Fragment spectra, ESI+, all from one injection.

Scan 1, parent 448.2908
(55.0186 4) [C3H3O+]
(56.0503 13) [C3H6N+]
(67.0550 7) [C5H7+]
(69.0707 7) [C5H9+]
(74.0608 72) [C3H8NO+]
(79.0551 8) [C6H7+]
(81.0706 13) [C6H9+]
(83.0500 7) [C5H7O+]
(83.0859 5) [C6H11+]
(91.0547 4) [C7H7+]
(93.0704 9) [C7H9+]
(95.0497 11) [C6H7O+]
(95.0861 7) [C7H11+]
(97.0652 4) [C6H9O+]
(102.0556 49) [C4H8NO2+]
(105.0702 5) [C8H9+]
(107.0861 9) [C8H11+]
(109.1015 4) [C8H13+]
(119.0862 6) [C9H11+]
(120.0660 100) [C4H10NO3+]
(121.1014 6) [C9H13+]
(125.0966 30) [C8H13O+]
(133.1012 5) [C10H13+]
(145.1011 5) [C11H13+]
(147.1172 4) [C11H15+]
(275.2009 13)
(293.2126 9)
(311.2210 4)
(376.2497 14) [C22H34NO4+ (loss of H8O4)]
(394.2597 59) [C22H36NO5+ (loss of 3 H2O)]
(395.2630 18)
(412.2702 54) [C22H38NO6+ (loss of 2 H2O)]
(413.2730 15)
(430.2806 30) [C22H40NO7+ (loss of H2O)]
(431.2834 9)
(448.2887 9) [precursor]
Interpretation: Likely formula C22H41NO8 ([M+H]+, ion C22H42NO8+). RT = 732 s

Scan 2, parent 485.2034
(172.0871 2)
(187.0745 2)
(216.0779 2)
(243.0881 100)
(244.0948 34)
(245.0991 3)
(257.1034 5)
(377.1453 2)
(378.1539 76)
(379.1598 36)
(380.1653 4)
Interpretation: No confident match or formula. RT = 732 s

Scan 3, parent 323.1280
(93.0706 8) [C7H9+]
(95.0862 7) [C7H11+]
(105.0706 7) [C8H9+]
(109.0651 6) [C7H9O+]
(110.0970 22)
(122.0368 4)
(133.0651 7) [C9H9O+]
(137.0600 100) [C8H9O2+]
(138.0633 12)
(138.0916 13)
(146.0363 5)
(161.0599 66) [C10H9O2+]
(162.0635 10)
(166.0865 77)
(199.0756 29) [C13H11O2+]
(200.0792 5)
(202.0778 7)
(203.0862 16) [C16H11+]
(204.0894 4)
(219.0805 4) [C16H11O+]
(220.0889 7)
(231.0810 31) [C17H11O+ (loss of C3H8O3)]
(232.0864 12)
(248.0834 15) [C17H12O2+•]
(249.0880 6)
(259.0759 23) [C18H11O2+ (loss of C2H8O2)]
(260.0818 18)
(263.1080 22) [C18H15O2+ (loss of C2H4O2)]
(264.1111 6)
(276.0787 14) [C18H12O3+•]
(277.0858 10)
(291.1020 51) [C19H15O3+ (loss of CH4O)]
(292.1071 25)
(295.1328 5)
(305.1743 6)
(323.1281 92) [precursor]
Interpretation: The ion is C20H19O4+. RT = 733 s

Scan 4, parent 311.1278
(67.0550 12) [C5H7+]
(69.0707 13) [C5H9+]
(73.0291 8) [C3H5O2+]
(79.0550 11) [C6H7+]
(81.0706 21) [C6H9+]
(83.0861 10) [C6H11+]
(85.0655 10) [C5H9O+]
(91.0547 10) [C7H7+]
(93.0705 15) [C7H9+]
(95.0863 12) [C7H11+]
(105.0704 14) [C8H9+]
(107.0861 12) [C8H11+]
(119.0858 8) [C9H11+]
(121.1016 8) [C9H13+]
(125.0964 10) [C8H13O+]
(137.0600 96) [C8H9O2+]
(138.0631 9)
(159.0808 9) [C11H11O+]
(161.0598 15) [C10H9O2+]
(187.0755 33) [C12H11O2+]
(190.0778 11) [C15H10+•]
(191.0859 37) [C15H11+]
(218.0730 10) [C16H10O+•]
(219.0807 65) [C16H11O+ (loss of C3H8O3)]
(220.0848 18)
(236.0830 11)
(247.0759 23) [C17H11O2+ (loss of C2H8O2)]
(251.1070 83) [C17H15O2+ (loss of C2H4O2)]
(252.1104 22)
(264.0792 9)
(275.2009 22)
(279.1019 68) [C18H15O3+ (loss of CH4O)]
(280.1066 19)
(293.2116 23)
(296.1043 9)
(311.1273 100) [precursor]
Interpretation: The ion is C19H19O4+. RT = 732 s

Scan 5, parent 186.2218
(57.0707 4) [C4H9+]
(69.0342 2)
(74.0972 5) [C4H12N+]
(80.0502 1)
(81.0342 3)
(83.0861 1) [C6H11+]
(85.0290 1)
(86.0968 1) [C5H12N+]
(88.0222 3)
(91.0546 1)
(95.0860 1)
(99.0446 1)
(105.0701 1)
(109.0288 1)
(117.0703 1)
(122.0605 1)
(126.0553 1)
(127.0391 1)
(128.1436 1) [C8H18N+ (loss of C4H10)]
(129.0701 1)
(130.1594 15) [C8H20N+ (loss of C4H8)]
(131.0858 1)
(131.1630 2)
(144.0560 1)
(144.0668 1)
(145.1013 1)
(159.0806 4)
(168.0656 1)
(169.0980 1)
(186.2220 100) [precursor]
Interpretation: The ion is C12H28N+. RT = 733 s

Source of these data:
Sample origin: Cyrtopodium glutiniferum
Mass spectrometer: Q Exactive Plus
Preparation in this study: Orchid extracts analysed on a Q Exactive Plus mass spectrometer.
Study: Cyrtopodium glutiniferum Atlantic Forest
